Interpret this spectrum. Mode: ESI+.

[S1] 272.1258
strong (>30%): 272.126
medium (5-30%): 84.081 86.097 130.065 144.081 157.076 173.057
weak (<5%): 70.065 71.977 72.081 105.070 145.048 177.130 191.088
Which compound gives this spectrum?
Ion C14H19NNaO3+, likely [M+Na]+ of C14H19NO3; structure open. Likely class: Carboxylic acids and derivatives. This ion alone may not settle the call. Retention 4.1 min.
Assigned peaks: m/z 272.126 C14H19NNaO3+ precursor; m/z 173.057 C9H10NaO2+ loss of C5H9NO; m/z 144.081 C10H10N+; m/z 130.065 C9H8N+; m/z 105.070 C8H9+; m/z 86.097 C5H12N+; m/z 84.081 C5H10N+; m/z 72.081 C4H10N+; m/z 70.065 C4H8N+

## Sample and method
Source given for the study: environmental samples
Acquired on: Q Exactive
Sample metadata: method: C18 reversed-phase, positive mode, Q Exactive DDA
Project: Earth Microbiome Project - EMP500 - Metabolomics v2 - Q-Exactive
